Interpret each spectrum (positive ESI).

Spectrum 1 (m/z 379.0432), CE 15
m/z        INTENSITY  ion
152.0320   3          C5H7NNaO3+
186.0197   5
201.1237   2          C9H17N2O3+
203.0681   3
216.0126   8          C6H11NNaO2S2+
250.0003   41         C6H13NNaO2S3+
254.1388   2
361.0876   2
379.0430   100        C11H20N2NaO5S3+ precursor
ID: C11H20N2NaO5S3+; most likely C11H20N2O5S3 as [M+Na]+. No structure assigned.

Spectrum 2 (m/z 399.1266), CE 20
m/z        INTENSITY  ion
144.0446   8
179.1045   46         C9H16NaO2+
199.0215   4          C6H8NaO6+
217.0319   4          C6H10NaO7+
223.0606   6          C11H11O5+
223.0944   100        C10H16NaO4+
223.1317   5          C11H20NaO3+
355.1366   27         C15H24NaO8+ (CO2 lost)
399.1268   28         C16H24NaO10+ precursor
ID: C16H24NaO10+; most likely C16H24O10 as [M+Na]+. No structure assigned.

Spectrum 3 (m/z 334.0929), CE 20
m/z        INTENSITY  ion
130.0655   100        C9H8N+
170.0604   10         C11H8NO+
172.0760   4          C11H10NO+
176.0710   8          C10H10NO2+
179.9957   9
200.0711   6          C12H10NO2+
241.0737   7
242.0816   5          C14H12NO3+ (C2H4O4 lost)
250.0151   4
251.9807   18
269.9912   34
270.0766   6          C15H12NO4+ (CH2O2 + H2O lost)
288.0018   9
288.0873   6          C15H14NO5+ (CH2O2 lost)
306.0979   7          C15H16NO6+ (CO lost)
ID: The ion is C16H16NO7+.

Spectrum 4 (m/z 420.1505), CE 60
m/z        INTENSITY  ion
167.0705   100        C9H11O3+
ID: C17H26NO11+; most likely C17H22O11 as [M+NH4]+. No structure assigned. Class: Organooxygen compounds.

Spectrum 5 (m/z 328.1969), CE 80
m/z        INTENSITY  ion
56.9650    7
73.0286    100        C3H5O2+
79.0543    5          C6H7+
85.0286    8          C4H5O2+
89.0598    5          C4H9O2+
ID: The ion is C13H30NO8+. Another ion of the same compound would help confirm this.

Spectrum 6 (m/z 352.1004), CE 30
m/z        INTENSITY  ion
85.0283    5          C4H5O2+
145.0285   4          C9H5O2+
174.0551   17         C10H8NO2+
175.0583   5
176.0684   100        C8H11NNaO2+
177.0548   15         C10H9O3+
199.0214   5          C6H8NaO6+
203.9743   9
221.9848   9
224.0003   5
225.0043   8          C9H5O7+
226.9989   7
250.9817   4
251.0353   16
252.0549   9
268.9940   5
281.0102   4
290.0703   6
297.0031   8
308.0206   9
311.9955   13
323.0686   10
323.9955   10
ID: C14H19NNaO8+; most likely C14H19NO8 as [M+Na]+. No structure assigned.

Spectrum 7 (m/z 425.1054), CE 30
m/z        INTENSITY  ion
106.9698   5
114.0662   6
177.0543   5          C10H9O3+
199.0213   10         C6H8NaO6+
213.1230   5
217.0315   5          C6H10NaO7+
226.0162   7
244.0258   5
249.0735   100        C11H14NaO5+
249.1100   18         C12H18NaO4+
249.1462   26
251.0825   5
252.9783   13
267.0169   6
268.0267   9
270.9883   15
296.0523   5
310.1082   5
331.7834   4
336.1411   5
385.9453   4
405.1200   4
ID: C17H22NaO11+; most likely C17H22O11 as [M+Na]+. No structure assigned. Another ion of the same compound would help confirm this.

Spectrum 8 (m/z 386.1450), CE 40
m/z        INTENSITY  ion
107.0493   8          C7H7O+
133.0650   100        C9H9O+
147.0807   15         C10H11O+
170.1541   6          C10H20NO+
175.0755   48         C11H11O2+
193.0863   10         C11H13O3+
196.1122   6          C14H14N+
210.1467   13
ID: C17H24NO9+; most likely C17H20O9 as [M+NH4]+. No structure assigned.

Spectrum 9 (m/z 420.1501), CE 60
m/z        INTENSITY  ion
149.0233   8          C8H5O3+
167.0702   100        C9H11O3+
177.0546   4          C10H9O3+
216.0905   5
ID: C17H26NO11+; most likely C17H22O11 as [M+NH4]+. No structure assigned. Class: Organooxygen compounds.

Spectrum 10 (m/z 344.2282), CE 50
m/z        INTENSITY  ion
56.9648    5
81.0698    7          C6H9+
83.0491    6          C5H7O+
84.9596    4
85.0286    24         C4H5O2+
89.0599    100        C4H9O2+
91.0541    6          C7H7+
95.0856    12         C7H11+
112.0391   7
123.0803   6          C8H11O+
130.0652   35
133.0857   6          C6H13O3+
144.0445   23
144.9582   6
144.9807   4
168.0655   13         C8H10NO3+
201.9948   5
ID: The ion is C14H34NO8+.

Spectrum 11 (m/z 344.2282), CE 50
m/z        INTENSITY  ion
56.9649    14
81.0698    5          C6H9+
85.0283    10         C4H5O2+
87.0440    5          C4H7O2+
89.0599    100        C4H9O2+
91.0541    6          C7H7+
95.0853    6          C7H11+
117.0334   10         C8H5O+
121.0282   6          C7H5O2+
123.0803   5          C8H11O+
133.0856   5          C6H13O3+
145.0284   15
149.0598   5          C9H9O2+
177.0547   6
207.0204   5
216.0908   40
234.1015   22
ID: C14H30O8, seen as [M+NH4]+; assigned to heptaethylene glycol, OCCOCCOCCOCCOCCOCCOCCO.
Structure candidates for C14H30O8 [M+NH4]+, most likely first: heptaethylene glycol, OCCOCCOCCOCCOCCOCCOCCO 1.00; something else 0.00

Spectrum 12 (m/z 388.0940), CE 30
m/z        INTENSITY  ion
133.0858   4          C6H13O3+
177.0545   12         C10H9O3+
182.0247   60
212.1335   4
229.0584   100        C10H10N2NaO3+
240.0374   4          C10H7N3NaO3+
252.0179   4
256.0693   12         C11H11N3NaO3+
267.1103   7          C14H16N2NaO2+
268.0684   4
287.0186   7
288.0137   5
299.9979   4
305.0280   22
306.0241   25
310.1162   76         C15H17N3NaO3+ (CH2O2S lost)
313.0546   5
319.0076   13
320.0028   14
330.0233   21
331.0194   13
331.0651   14
349.0181   40
350.0140   38
360.0343   8
361.0300   6
388.0935   44         C16H19N3NaO5S+ precursor
ID: C16H19N3NaO5S+; most likely C16H19N3O5S as [M+Na]+. No structure assigned.

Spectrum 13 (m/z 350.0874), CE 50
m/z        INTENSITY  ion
128.0497   5          C9H6N+
146.0602   100        C9H8NO+
174.0551   25         C10H8NO2+
181.0650   13         C13H9O+
202.9820   4
251.0183   10         C11H7O7+ (C5H9NO lost)
279.0131   8          C12H7O8+ (C4H9N lost)
295.0082   4
ID: C16H16NO8+; most likely C16H15NO8 as [M+H]+. No structure assigned.
Structure candidates for C16H15NO8 [M+H]+, most likely first: O=C(OC1OC(C(=O)O)C(O)C(O)C1O)c1ccc2ccccc2n1 (in silico) 0.17; something else 0.83

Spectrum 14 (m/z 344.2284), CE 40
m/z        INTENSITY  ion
89.0600    100        C4H9O2+
133.0862   21         C6H13O3+
198.0806   8
216.0911   31
234.1016   11
242.0703   5
260.0597   5
260.0808   10
ID: C14H30O8, seen as [M+NH4]+; assigned to heptaethylene glycol, OCCOCCOCCOCCOCCOCCOCCO. Class: Organooxygen compounds.
Structure candidates for C14H30O8 [M+NH4]+, most likely first: heptaethylene glycol, OCCOCCOCCOCCOCCOCCOCCO 0.91; something else 0.09

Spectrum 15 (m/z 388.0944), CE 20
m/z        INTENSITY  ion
89.0600    2          C4H9O2+
133.0861   3          C6H13O3+
177.0549   4          C10H9O3+
182.0249   14
229.0587   39         C10H10N2NaO3+
256.0696   4          C11H11N3NaO3+
299.9990   2
310.1166   31         C15H17N3NaO3+ (CH2O2S lost)
313.0545   2
330.0240   4
331.0197   6
331.0655   5
342.0805   2
349.0176   6
350.0140   8
359.0150   2
360.0344   10
361.0304   13
371.2279   2
377.0137   2
378.0094   2
388.0941   100        C16H19N3NaO5S+ precursor
ID: C16H19N3NaO5S+; most likely C16H19N3O5S as [M+Na]+. No structure assigned.

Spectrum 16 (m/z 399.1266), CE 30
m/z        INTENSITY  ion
62.0601    4
130.0650   6
144.0444   50
179.1044   94         C9H16NaO2+
199.0213   11         C6H8NaO6+
205.0850   4
217.0319   13         C6H10NaO7+
223.0605   19         C11H11O5+
223.0943   100        C10H16NaO4+
223.1306   16         C11H20NaO3+
223.1440   9
284.0035   5
355.1364   6          C15H24NaO8+ (CO2 lost)
399.1258   7          C16H24NaO10+ precursor
ID: C16H24NaO10+; most likely C16H24O10 as [M+Na]+. No structure assigned.

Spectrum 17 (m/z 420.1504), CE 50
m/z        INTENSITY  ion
167.0704   100        C9H11O3+
181.0861   5          C10H13O3+
209.0811   6          C11H13O4+
ID: C17H26NO11+; most likely C17H22O11 as [M+NH4]+. No structure assigned.

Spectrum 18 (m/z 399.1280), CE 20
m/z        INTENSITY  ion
179.1046   24         C9H16NaO2+
199.0736   6          C11H12NaO2+
223.0946   100        C10H16NaO4+
355.1375   15         C15H24NaO8+ (CO2 lost)
399.1278   26         C16H24NaO10+ precursor
ID: C16H24NaO10+; most likely C16H24O10 as [M+Na]+. No structure assigned.

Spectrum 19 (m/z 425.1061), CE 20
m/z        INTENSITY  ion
199.0215   6          C6H8NaO6+
249.0736   100        C11H14NaO5+
249.1095   7          C12H18NaO4+
249.1461   6
252.9782   4
270.9886   8
425.1067   8          C17H22NaO11+ precursor
ID: C17H22NaO11+; most likely C17H22O11 as [M+Na]+. No structure assigned.

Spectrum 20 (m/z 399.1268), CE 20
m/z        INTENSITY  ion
179.1044   6          C9H16NaO2+
223.0607   12         C11H11O5+
223.0945   100        C10H16NaO4+
223.1442   6
399.1270   26         C16H24NaO10+ precursor
ID: C16H24NaO10+; most likely C16H24O10 as [M+Na]+. No structure assigned.

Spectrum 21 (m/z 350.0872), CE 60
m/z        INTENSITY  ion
128.0497   15         C9H6N+
146.0602   100        C9H8NO+
174.0551   6          C10H8NO2+
181.0649   14         C13H9O+
202.9819   10
251.0183   11         C11H7O7+ (C5H9NO lost)
279.0132   4          C12H7O8+ (C4H9N lost)
ID: C16H16NO8+; most likely C16H15NO8 as [M+H]+. No structure assigned.
Structure candidates for C16H15NO8 [M+H]+, most likely first: O=C(OC1OC(C(=O)O)C(O)C(O)C1O)c1ccc2ccccc2n1 (in silico) 0.17; something else 0.83

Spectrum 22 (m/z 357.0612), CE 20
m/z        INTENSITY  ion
118.0323   5          C4H8NOS+
122.0273   70         C3H8NO2S+
130.0501   26         C5H8NO3+
135.0477   36         C5H11O2S+
144.0447   25         C9H6NO+
146.0273   11         C5H8NO2S+
153.0912   7          C9H13O2+
162.0552   11         C9H8NO2+
163.1232   8          C10H15N2+
164.0378   100        C5H10NO3S+
180.0658   6          C9H10NO3+
181.0693   11         C10H13OS+
181.0848   9
194.0307   41         C6H12NO2S2+
228.0184   32         C6H14NO2S3+
236.0233   7          C8H14NOS3+
260.0236   6          C10H14NOS3+ (CH7NO4 lost)
278.0342   9          C10H16NO2S3+ (CH5NO3 lost)
288.0185   10
306.0290   12
334.0240   4
ID: C11H21N2O5S3+; most likely C11H20N2O5S3 as [M+H]+. No structure assigned. Class: Carboxylic acids and derivatives.
Structure candidates for C11H20N2O5S3 [M+H]+, most likely first: CC(=O)NC(CSC(=S)NCCCCS(C)(=O)=O)C(=O)O (in silico) 0.16; something else 0.84

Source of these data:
Study organism: Homo sapiens
Dataset: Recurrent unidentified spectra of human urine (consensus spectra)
